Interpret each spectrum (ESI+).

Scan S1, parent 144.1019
144.1024; 1.000 C7H14NO2+ (precursor) | 84.0810; 0.201 C5H10N+ (C2H4O2 lost) | 97.0768; 0.134 | 84.0462; 0.053
Assignment: Ion formula C7H14NO2+; adduct and structure open. Eluted at 0.3 min.

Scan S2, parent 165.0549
95.0492; 1.000 C6H7O+ (C3H2O2 lost) | 105.0450; 0.511 | 119.0495; 0.458 C8H7O+ (CH2O2 lost) | 123.0441; 0.377 C7H7O2+ (C2H2O lost) | 91.0545; 0.317 C7H7+ (C2H2O3 lost) | 77.0391; 0.164 C6H5+ (C3H4O3 lost) | 103.0555; 0.070 | 120.0537; 0.056 | 94.0421; 0.050 | 96.0512; 0.047 | 124.0466; 0.034 | 147.0447; 0.033 | 121.0386; 0.022 | 110.0698; 0.020 | 84.0760; 0.020 | 106.0455; 0.019 | 121.0625; 0.018 | 65.0405; 0.017 | 104.9988; 0.016
Assignment: Ion formula C9H9O3+; adduct and structure open. Eluted at 0.3 min.

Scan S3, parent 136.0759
91.0545; 1.000 C7H7+ (CH3NO lost) | 107.0497; 0.771 C7H7O+ (CH3N lost) | 105.0463; 0.155 | 119.0492; 0.147 C8H7O+ (NH3 lost) | 117.0575; 0.137 C8H7N+• | 65.0407; 0.105 | 103.0546; 0.085 | 95.0501; 0.080 C6H7O+ (C2H3N lost) | 92.0580; 0.074 | 121.0679; 0.067 | 94.0414; 0.062 | 107.0234; 0.046 | 108.0530; 0.044 | 118.0670; 0.043 | 121.0374; 0.036 | 77.0348; 0.034 | 134.0614; 0.033 | 106.0466; 0.033
Assignment: Ion formula C8H10NO+; adduct and structure open. Possibly formed in the source. Eluted at 0.3 min.

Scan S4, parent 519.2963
129.1021; 1.000 C6H13N2O+ | 260.1067; 0.563 | 261.0910; 0.500 | 278.1170; 0.359 | 406.2128; 0.286 C16H32N5O5S+ (C6H11NO lost) | 370.2454; 0.254 C17H32N5O4+ (C5H11NO2S lost) | 519.2956; 0.189 C22H43N6O6S+ (precursor) | 150.0583; 0.183 C5H12NO2S+ | 242.1866; 0.182 C12H24N3O2+ | 285.1565; 0.128 C12H21N4O4+ | 167.0822; 0.125 C8H11N2O2+ | 213.0875; 0.120 | 84.0816; 0.084 C5H10N+ | 130.1055; 0.083 | 262.0962; 0.074 | 240.1343; 0.074 C11H18N3O3+ | 257.1611; 0.068 C11H21N4O3+ | 407.2132; 0.062 | 101.0715; 0.056 C4H9N2O+ | 222.1248; 0.056 C11H16N3O2+ | 205.0961; 0.052 | 166.0868; 0.050 C9H12NO2+ | 239.1493; 0.050 | 279.1194; 0.047 | 215.0858; 0.047 | 371.2448; 0.047 | 120.0806; 0.045 C8H10N+ | 371.1740; 0.043 C16H27N4O4S+ (C6H16N2O2 lost)
Assignment: Ion C22H43N6O6S+, likely [M+H]+ of C22H42N6O6S; structure open. Eluted at 0.5 min.
Chance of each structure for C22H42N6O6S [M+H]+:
  CCC(C)C(N)C(=O)NC(CCCCN)C(=O)NC(CCC(N)=O)C(=O)NC(CCSC)C(=O)O (in silico), p=19%
  something else, p=81%

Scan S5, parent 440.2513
244.1290; 1.000 C10H18N3O4+ (C10H16N2O2 lost) | 147.0767; 0.433 C5H11N2O3+ | 169.1340; 0.155 C9H17N2O+ | 245.1323; 0.118 | 130.0495; 0.106 C5H8NO3+ | 227.1036; 0.093 C10H15N2O4+ | 70.0652; 0.053 C4H8N+ | 197.1277; 0.052 C10H17N2O2+ | 148.0798; 0.029 | 129.1006; 0.027 | 170.1352; 0.026 | 219.1375; 0.026 | 215.1387; 0.020 | 116.0677; 0.017 | 246.1369; 0.013 | 110.0725; 0.012 | 84.0810; 0.012 | 71.0684; 0.011 | 132.0978; 0.011 | 130.0865; 0.010 | 181.0972; 0.010 | 281.1458; 0.010
Assignment: Ion C20H34N5O6+, likely [M+H]+ of C20H33N5O6; structure open. Class: Polypeptides. Eluted at 0.6 min.
Chance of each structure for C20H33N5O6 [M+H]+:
  CC(C)C(NC(=O)C1CCCN1)C(=O)N1CCCC1C(=O)NC(CCC(N)=O)C(=O)O (in silico), p=24%
  something else, p=76%

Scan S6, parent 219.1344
86.0960; 1.000 C5H12N+ (C4H7NO4 lost) | 132.1022; 0.629 C6H14NO2+ (C3H5NO2 lost) | 60.0468; 0.306 | 173.1279; 0.158 C8H17N2O2+ (CH2O2 lost) | 158.0601; 0.099 | 130.0634; 0.075 | 132.0443; 0.070 | 128.1086; 0.052 | 100.0756; 0.048 C5H10NO+ (C4H9NO3 lost) | 175.0869; 0.045
Assignment: Ion C9H19N2O4+, likely [M+H]+ of C9H18N2O4; structure open. Class: Carboxylic acids and derivatives. Eluted at 0.6 min.
Chance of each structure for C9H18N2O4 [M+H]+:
  Serylleucine, CC(C)CC(NC(=O)C(N)CO)C(=O)O, p=30%
  Ser-Ile, CCC(C)C(NC(=O)C(N)CO)C(=O)O, p=6%
  something else, p=64%

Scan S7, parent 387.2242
187.1082; 1.000 C8H15N2O3+ | 231.1243; 0.675 | 110.0717; 0.516 C5H8N3+ | 173.1293; 0.471 C8H17N2O2+ | 70.0660; 0.280 C4H8N+ | 129.1010; 0.149 | 246.1646; 0.137 | 84.0451; 0.130 C4H6NO+ | 215.1391; 0.119 C10H19N2O3+ (C7H12N2O3 lost) | 86.0965; 0.118 C5H12N+ | 254.1608; 0.116 C10H24NO6+ (C7H7N3 lost) | 188.1092; 0.105 | 183.1481; 0.105 | 130.0504; 0.104 C5H8NO3+ | 251.1542; 0.103 | 112.0878; 0.103 C5H10N3+ | 382.2569; 0.099 | 271.1880; 0.096 | 101.0701; 0.092 C4H9N2O+ | 335.2217; 0.087 | 365.2286; 0.087 | 237.1336; 0.079 | 157.1083; 0.075 C6H13N4O+ | 176.1184; 0.075 C10H14N3+ | 232.1250; 0.074 | 162.1042; 0.074 | 238.1680; 0.072 | 227.1026; 0.072 C10H15N2O4+ (C7H16N2O2 lost)
Assignment: Ion C17H31N4O6+, likely [M+H]+ of C17H30N4O6; structure open. Eluted at 0.6 min.

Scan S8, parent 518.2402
518.2397; 1.000 C20H36N7O7S+ (precursor) | 272.1366; 0.211 C10H18N5O4+ | 255.1092; 0.190 C10H15N4O4+ | 227.1149; 0.151 C9H15N4O3+ | 501.2130; 0.138 C20H33N6O7S+ (NH3 lost) | 183.1245; 0.125 C8H15N4O+ | 421.1866; 0.121 C15H29N6O6S+ (C5H7NO lost) | 116.0707; 0.107 C5H10NO2+ | 213.0883; 0.092 | 112.0877; 0.066 C5H10N3+ | 358.1573; 0.062 | 404.1605; 0.056 C15H26N5O6S+ (C5H10N2O lost) | 375.1786; 0.052 C17H23N6O4+ (C3H13NO3S lost) | 212.1025; 0.049 C9H14N3O3+ | 157.1084; 0.046 C6H13N4O+ | 403.1766; 0.042 C15H27N6O5S+ (C5H9NO2 lost) | 386.1490; 0.034 C15H24N5O5S+ (C5H12N2O2 lost) | 104.0537; 0.034 C4H10NS+ | 273.1379; 0.033 | 247.1122; 0.032 | 140.0819; 0.031 C6H10N3O+ | 185.0925; 0.030 C8H13N2O3+ | 502.2111; 0.028 | 219.0821; 0.025 C11H13N3S+• | 175.1194; 0.025 C6H15N4O2+ | 344.1261; 0.024 | 422.1858; 0.023 C19H28N5O4S+ (CH8N2O3 lost) | 200.1514; 0.022 C8H18N5O+
Assignment: Ion C20H36N7O7S+, likely [M+H]+ of C20H35N7O7S; structure open. Eluted at 0.6 min.
Chance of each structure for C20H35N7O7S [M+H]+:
  CSCCC(NC(=O)C(CC(=O)O)NC(=O)C(N)CCCNC(=N)N)C(=O)N1CCCC1C(=O)O (in silico), p=21%
  something else, p=79%

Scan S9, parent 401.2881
401.2876; 1.000 C18H37N6O4+ (precursor) | 175.1196; 0.792 C6H15N4O2+ | 271.1771; 0.332 C12H23N4O3+ (C6H14N2O lost) | 86.0973; 0.269 C5H12N+ | 199.1808; 0.267 C11H23N2O+ | 158.0926; 0.210 C6H12N3O2+ | 116.0706; 0.132 C5H10NO2+ | 156.1128; 0.123 C7H14N3O+ | 288.2028; 0.083 C12H26N5O3+ (C6H11NO lost) | 130.0962; 0.075 | 227.1765; 0.072 C12H23N2O2+ (C6H14N4O2 lost) | 176.1239; 0.063 | 366.2492; 0.053 C18H32N5O3+ (H2O + NH3 lost) | 272.1803; 0.051 | 112.0862; 0.051 C5H10N3+ | 115.0859; 0.050 C5H11N2O+ | 384.2586; 0.043 | 200.1835; 0.037 | 228.1732; 0.035 | 133.0962; 0.034 | 114.1026; 0.031 | 246.1820; 0.029 | 157.1104; 0.026 | 229.1517; 0.026 | 272.1364; 0.023 | 289.2101; 0.022 | 159.0940; 0.020 | 253.1615; 0.019
Assignment: [M+H]+ of C18H36N6O4: isoleucylleucylarginine, CCC(C)C(N)C(=O)NC(CC(C)C)C(=O)NC(CCCN=C(N)N)C(=O)O, or an isomer much like it. Class: Polypeptides. Eluted at 0.7 min.
Chance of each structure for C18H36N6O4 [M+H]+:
  leucylleucylarginine, CC(C)CC(N)C(=O)NC(CC(C)C)C(=O)NC(CCCN=C(N)N)C(=O)O, p=30%
  isoleucylleucylarginine, CCC(C)C(N)C(=O)NC(CC(C)C)C(=O)NC(CCCN=C(N)N)C(=O)O, p=4%
  leucylisoleucylarginine, CCC(C)C(NC(=O)C(N)CC(C)C)C(=O)NC(CCCN=C(N)N)C(=O)O, p=3%
  something else, p=63%

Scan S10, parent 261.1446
136.0756; 1.000 C8H10NO+ (C3H11NO4 lost) | 129.1025; 0.730 C6H13N2O+ (C5H8O4 lost) | 110.0713; 0.592 | 84.0451; 0.427 C4H6NO+ (C7H15NO4 lost) | 119.0501; 0.397 C8H7O+ (C3H14N2O4 lost) | 91.0539; 0.365 C7H7+ (C4H14N2O5 lost) | 84.0802; 0.344 C5H10N+ (C6H11NO5 lost) | 86.0962; 0.300 C5H12N+ (C6H9NO5 lost) | 132.1016; 0.147 C6H14NO2+ (C5H7NO3 lost) | 137.0789; 0.132 | 102.0553; 0.113 C4H8NO2+ (C7H13NO3 lost) | 197.1275; 0.110 | 70.0661; 0.082 C4H8N+ (C7H13NO5 lost) | 107.0494; 0.078 C7H7O+ (C4H14N2O4 lost) | 227.1133; 0.074 | 248.1602; 0.066 | 141.1033; 0.064 C7H13N2O+ (C4H8O4 lost) | 200.1547; 0.062 | 130.1034; 0.062 | 112.0881; 0.057 | 147.0450; 0.053 C9H7O2+ (C2H14N2O3 lost) | 116.0702; 0.051 C5H10NO2+ (C6H11NO3 lost) | 183.1259; 0.050 | 139.0875; 0.046 C7H11N2O+ (C4H10O4 lost) | 120.0573; 0.039 | 213.0858; 0.038 | 230.1481; 0.038 | 243.1386; 0.036
Assignment: Ion C11H21N2O5+, likely [M+H]+ of C11H20N2O5; structure open. Eluted at 0.7 min.

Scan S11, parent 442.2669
230.1141; 1.000 C9H16N3O4+ | 213.0871; 0.176 C9H13N2O4+ | 231.1164; 0.108 | 133.0611; 0.108 C4H9N2O3+ | 185.1652; 0.105 C10H21N2O+ | 86.0970; 0.069 C5H12N+ | 70.0658; 0.065 C4H8N+ | 213.1592; 0.024 | 214.0913; 0.021 | 329.1823; 0.018 | 186.1680; 0.016 | 72.0816; 0.011
Assignment: Ion C20H36N5O6+, likely [M+H]+ of C20H35N5O6; structure open. Eluted at 0.9 min.
Chance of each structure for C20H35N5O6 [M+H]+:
  CCC(C)C(N)C(=O)NC(C(=O)N1CCCC1C(=O)NC(CC(N)=O)C(=O)O)C(C)C (in silico), p=10%
  CC(C)CC(N)C(=O)NC(C(=O)N1CCCC1C(=O)NC(CC(N)=O)C(=O)O)C(C)C (in silico), p=7%
  something else, p=83%

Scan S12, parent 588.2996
285.1195; 1.000 | 303.1302; 0.732 | 187.1087; 0.632 C8H15N2O3+ | 202.0828; 0.608 | 384.1892; 0.266 C16H26N5O6+ | 286.1211; 0.153 | 402.1990; 0.129 C16H28N5O7+ (C8H14N2O3 lost) | 304.1321; 0.126 | 259.1051; 0.108 | 268.0935; 0.104 | 275.1355; 0.103 C10H19N4O5+ | 356.1937; 0.099 | 257.1278; 0.088 C15H17N2O2+ | 385.1905; 0.082 | 188.1098; 0.075 | 198.0852; 0.070 | 174.0879; 0.067 C6H12N3O3+ | 374.2074; 0.059 C20H28N3O4+ | 339.1675; 0.050 C15H23N4O5+ | 357.1878; 0.049 | 366.1774; 0.045 | 155.1168; 0.044 | 258.1075; 0.038 | 185.0563; 0.037 | 203.0862; 0.035 | 240.0965; 0.034 | 173.1302; 0.033 | 286.1721; 0.029
Assignment: Ion C24H42N7O10+, likely [M+H]+ of C24H41N7O10; structure open. Class: Carboxylic acids and derivatives. Eluted at 0.9 min.

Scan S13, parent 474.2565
201.1238; 1.000 C9H17N2O3+ | 229.1187; 0.429 C10H17N2O4+ | 133.0609; 0.349 C4H9N2O3+ | 183.1130; 0.242 C9H15N2O2+ | 246.1449; 0.226 C10H20N3O4+ | 86.0968; 0.164 C5H12N+ | 202.1267; 0.109 | 102.0549; 0.079 C4H8NO2+ | 156.1022; 0.067 C8H14NO2+ | 211.1083; 0.066 C10H15N2O3+ | 230.1214; 0.057 | 185.1646; 0.039 | 138.0917; 0.034 | 184.1169; 0.032 | 72.0817; 0.028 | 247.1474; 0.025 | 342.2037; 0.021 | 134.0635; 0.021 | 213.1584; 0.020 | 84.0451; 0.018 | 324.1931; 0.012 | 203.1296; 0.012 | 87.0992; 0.012 | 155.1169; 0.010
Assignment: Ion formula C20H36N5O8+; adduct and structure open. Eluted at 1.0 min.

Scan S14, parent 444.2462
244.1298; 1.000 C10H18N3O4+ | 147.0767; 0.484 C5H11N2O3+ | 173.1294; 0.269 C8H17N2O2+ | 130.0509; 0.145 C5H8NO3+ | 245.1322; 0.120 | 227.1024; 0.119 C10H15N2O4+ | 230.1147; 0.095 C9H16N3O4+ | 200.1426; 0.084 C14H18N+ | 86.0962; 0.049 C5H12N+ | 173.0919; 0.045 C7H13N2O3+ | 148.0786; 0.044 | 70.0663; 0.043 | 183.1131; 0.037 | 174.1336; 0.027 | 228.1037; 0.026 | 182.1292; 0.025 | 201.1231; 0.025 | 213.0850; 0.025 | 212.0880; 0.024 | 185.1658; 0.024 | 102.0559; 0.022 | 228.1382; 0.021 | 187.1104; 0.020 | 201.0854; 0.019 | 246.1369; 0.019 | 294.1453; 0.017 | 128.1045; 0.017 | 138.0919; 0.017
Assignment: Ion C19H34N5O7+, likely [M+H]+ of C19H33N5O7; structure open. Eluted at 1.0 min.
Chance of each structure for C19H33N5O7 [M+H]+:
  CCC(C)C(NC(=O)C(N)CO)C(=O)N1CCCC1C(=O)NC(CCC(N)=O)C(=O)O (in silico), p=13%
  CC(C)CC(NC(=O)C(N)CO)C(=O)N1CCCC1C(=O)NC(CCC(N)=O)C(=O)O (in silico), p=6%
  something else, p=81%

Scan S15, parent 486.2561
373.1714; 1.000 C15H25N4O7+ (C6H11NO lost) | 226.1189; 0.580 C10H16N3O3+ | 258.1087; 0.404 C10H16N3O5+ | 259.0934; 0.396 C10H15N2O6+ | 486.2553; 0.349 C21H36N5O8+ (precursor) | 276.1182; 0.345 C10H18N3O6+ | 356.1448; 0.265 C15H22N3O7+ (C6H14N2O lost) | 374.1768; 0.239 | 198.1237; 0.233 C9H16N3O2+ | 183.1494; 0.182 C10H19N2O+ | 211.1457; 0.178 | 241.0824; 0.127 C10H13N2O5+ | 115.0871; 0.124 C5H11N2O+ | 227.1217; 0.081 | 70.0652; 0.074 C4H8N+ | 244.1304; 0.071 C10H18N3O4+ | 148.0599; 0.069 C5H10NO4+ | 339.2023; 0.060 | 101.0720; 0.045 C4H9N2O+ | 321.1942; 0.045 | 260.0987; 0.043 | 357.1502; 0.042 | 130.0503; 0.038 | 277.1233; 0.037 | 355.1605; 0.035 | 86.0963; 0.032 | 244.1659; 0.031 | 375.1744; 0.030
Assignment: Ion C21H36N5O8+, likely [M+H]+ of C21H35N5O8; structure open. Class: Polypeptides. Eluted at 1.1 min.
Chance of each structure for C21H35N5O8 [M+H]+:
  CCC(C)C(N)C(=O)N1CCCC1C(=O)NC(CCC(N)=O)C(=O)NC(CCC(=O)O)C(=O)O (in silico), p=11%
  CC(C)CC(N)C(=O)N1CCCC1C(=O)NC(CCC(N)=O)C(=O)NC(CCC(=O)O)C(=O)O (in silico), p=6%
  something else, p=83%

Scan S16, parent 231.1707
72.0816; 1.000 C4H10N+ (C7H13NO3 lost) | 86.0973; 0.199 C5H12N+ (C6H11NO3 lost) | 132.1022; 0.133 C6H14NO2+ (C5H9NO lost) | 73.0834; 0.041 | 116.0711; 0.010
Assignment: Ion C11H23N2O3+, likely [M+H]+ of C11H22N2O3; structure open. Class: Carboxylic acids and derivatives. Eluted at 1.2 min.
Chance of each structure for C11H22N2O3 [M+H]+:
  Valylleucine, CC(C)CC(NC(=O)C(N)C(C)C)C(=O)O, p=8%
  ValylIsoleucine, CCC(C)C(NC(=O)C(N)C(C)C)C(=O)O, p=5%
  something else, p=87%

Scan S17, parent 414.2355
244.1294; 1.000 C10H18N3O4+ (C8H14N2O2 lost) | 147.0766; 0.563 C5H11N2O3+ | 143.1174; 0.206 C7H15N2O+ | 130.0488; 0.164 | 227.1031; 0.125 C10H15N2O4+ (C8H17N3O2 lost) | 245.1306; 0.118 | 70.0660; 0.091 C4H8N+ | 86.0965; 0.056 C5H12N+ | 148.0803; 0.050 | 231.1238; 0.045 C11H19O5+ (C7H13N5O lost) | 110.0717; 0.045 C5H8N3+ | 228.1099; 0.026 | 129.1026; 0.024 | 84.0436; 0.024 | 115.0865; 0.022 | 251.1577; 0.020 | 198.1245; 0.019 | 144.1205; 0.017 | 246.1624; 0.016 | 382.2579; 0.015 | 226.1555; 0.014 | 299.0852; 0.014 | 231.1009; 0.014 | 131.0532; 0.013 | 102.0546; 0.013 | 203.1048; 0.013 | 365.2266; 0.013 | 254.1622; 0.012
Assignment: Ion C18H32N5O6+, likely [M+H]+ of C18H31N5O6; structure open. Class: Polypeptides. Eluted at 1.3 min.
Chance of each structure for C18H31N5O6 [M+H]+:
  CC(C)CC(NC(=O)CN)C(=O)N1CCCC1C(=O)NC(CCC(N)=O)C(=O)O (in silico), p=6%
  CCC(C)C(NC(=O)CN)C(=O)N1CCCC1C(=O)NC(CCC(N)=O)C(=O)O (in silico), p=5%
  something else, p=89%

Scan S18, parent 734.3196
475.1682; 1.000 | 346.1246; 0.917 | 245.0767; 0.633 C9H13N2O6+ | 734.3206; 0.619 C29H48N7O15+ (precursor) | 260.1602; 0.606 C11H22N3O4+ | 231.0979; 0.508 | 147.0762; 0.432 C5H11N2O3+ | 588.2523; 0.417 C24H38N5O12+ (C5H10N2O3 lost) | 203.1022; 0.385 C8H15N2O4+ | 560.2563; 0.347 | 358.1617; 0.240 | 457.1577; 0.225 | 476.1683; 0.199 C24H28O10+• | 447.1713; 0.192 | 570.2465; 0.167 C27H34N6O8+• | 328.1199; 0.150 | 589.2556; 0.131 | 243.1366; 0.117 | 130.0527; 0.110 C8H6N2+• | 217.0791; 0.108 | 561.2541; 0.106 | 504.2307; 0.103 | 439.1513; 0.099 C11H27N4O14+ | 246.0792; 0.088 | 347.1263; 0.087 | 542.2428; 0.086 | 261.1613; 0.077 | 543.2403; 0.071
Assignment: Ion C29H48N7O15+, likely [M+H]+ of C29H47N7O15; structure open. Eluted at 1.3 min.

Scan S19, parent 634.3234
129.1025; 1.000 C6H13N2O+ | 634.3232; 0.417 C26H48N7O9S+ (precursor) | 201.1237; 0.302 C9H17N2O3+ | 406.2125; 0.273 | 485.2721; 0.215 | 260.1068; 0.169 | 261.0917; 0.133 | 278.1172; 0.127 | 357.2133; 0.100 | 84.0810; 0.086 C5H10N+ | 467.2612; 0.073 | 130.1049; 0.067 | 240.1344; 0.066 C11H18N3O3+ | 257.1616; 0.063 C11H21N4O3+ | 486.2738; 0.061 | 407.2132; 0.056 | 239.1505; 0.051 C11H19N4O2+ | 374.2376; 0.045 | 617.2975; 0.042 C26H45N6O9S+ (NH3 lost) | 222.1238; 0.039 | 468.2516; 0.037 | 389.1865; 0.037 | 519.2960; 0.036 | 229.1184; 0.035 | 195.1125; 0.035 | 371.1758; 0.034 | 285.1565; 0.029 | 242.1876; 0.029
Assignment: Ion C26H48N7O9S+, likely [M+H]+ of C26H47N7O9S; structure open. Class: Polypeptides. Eluted at 1.3 min.

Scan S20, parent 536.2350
136.0762; 1.000 C8H10NO+ | 227.1033; 0.524 C10H15N2O4+ | 181.0975; 0.486 C9H13N2O2+ | 292.1295; 0.394 C14H18N3O4+ | 421.1731; 0.243 C19H25N4O7+ (C5H9NO2 lost) | 137.0786; 0.153 | 116.0678; 0.117 | 258.1129; 0.106 C15H16NO3+ | 275.1047; 0.103 C17H13N3O+• | 245.1136; 0.066 C10H17N2O5+ | 182.1000; 0.063 | 240.1002; 0.062 | 422.1701; 0.062 C23H24N3O5+ (CH10N2O4 lost) | 212.1019; 0.060 | 230.1120; 0.060 | 228.1061; 0.059 | 258.0768; 0.058 | 264.1393; 0.055 C18H18NO+ | 195.0769; 0.053 C9H11N2O3+ | 147.0425; 0.047 | 404.1552; 0.043 C18H22N5O6+ (C6H12O3 lost) | 213.0845; 0.042 | 293.1297; 0.040 C18H17N2O2+ | 209.0935; 0.038 | 355.1643; 0.036 | 129.0683; 0.036 | 373.1762; 0.034
Assignment: Ion C24H34N5O9+, likely [M+H]+ of C24H33N5O9; structure open. Eluted at 1.4 min.
Chance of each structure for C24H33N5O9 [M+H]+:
  NC(=O)CCC(NC(=O)C(N)Cc1ccc(O)cc1)C(=O)NC(CCC(=O)O)C(=O)N1CCCC1C(=O)O (in silico), p=23%
  something else, p=77%

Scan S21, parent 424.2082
136.0756; 1.000 C8H10NO+ | 249.1598; 0.215 C14H21N2O2+ (C6H9NO5 lost) | 86.0974; 0.112 C5H12N+ | 148.0602; 0.103 C5H10NO4+ | 261.1449; 0.094 C11H21N2O5+ (C9H9NO2 lost) | 137.0783; 0.092 | 119.0497; 0.044 C8H7O+ | 250.1618; 0.031 | 91.0554; 0.026 | 277.1522; 0.024 | 130.0505; 0.015 | 147.0421; 0.014 | 262.1465; 0.013 | 204.1389; 0.011
Assignment: Ion C20H30N3O7+, likely [M+H]+ of C20H29N3O7; structure open. Eluted at 1.5 min.
Chance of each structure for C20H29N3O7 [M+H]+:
  Tyr-Leu-Glu, CC(C)CC(NC(=O)C(N)Cc1ccc(O)cc1)C(=O)NC(CCC(=O)O)C(=O)O, p=49%
  Tyr-Ile-Glu, CCC(C)C(NC(=O)C(N)Cc1ccc(O)cc1)C(=O)NC(CCC(=O)O)C(=O)O, p=5%
  something else, p=46%

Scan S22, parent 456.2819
244.1299; 1.000 C10H18N3O4+ | 147.0760; 0.529 C5H11N2O3+ | 245.1353; 0.147 | 227.1039; 0.111 C10H15N2O4+ | 185.1656; 0.076 C10H21N2O+ | 70.0659; 0.074 C4H8N+ | 130.0510; 0.056 | 213.1624; 0.045 | 275.1530; 0.043 | 148.0848; 0.037 | 136.0760; 0.035 | 277.1552; 0.035 | 357.2142; 0.032 | 436.2515; 0.031
Assignment: Ion C21H38N5O6+, likely [M+H]+ of C21H37N5O6; structure open. Eluted at 1.5 min.

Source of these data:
Source given for the study: food metagenome
Acquired on: maXis
Study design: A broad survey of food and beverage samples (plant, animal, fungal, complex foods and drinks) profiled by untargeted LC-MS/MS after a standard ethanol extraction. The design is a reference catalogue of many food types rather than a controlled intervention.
Run details: setting: solid material, frozen; extract: ethanol-water (19:1); material: Cheese_cow_soft_bloomy; method: C18 reverse phase UHPLC, ESI positive, Bruker maXis impact HD
Study: GFOP - Food - Beverage - Data set 1
Tags: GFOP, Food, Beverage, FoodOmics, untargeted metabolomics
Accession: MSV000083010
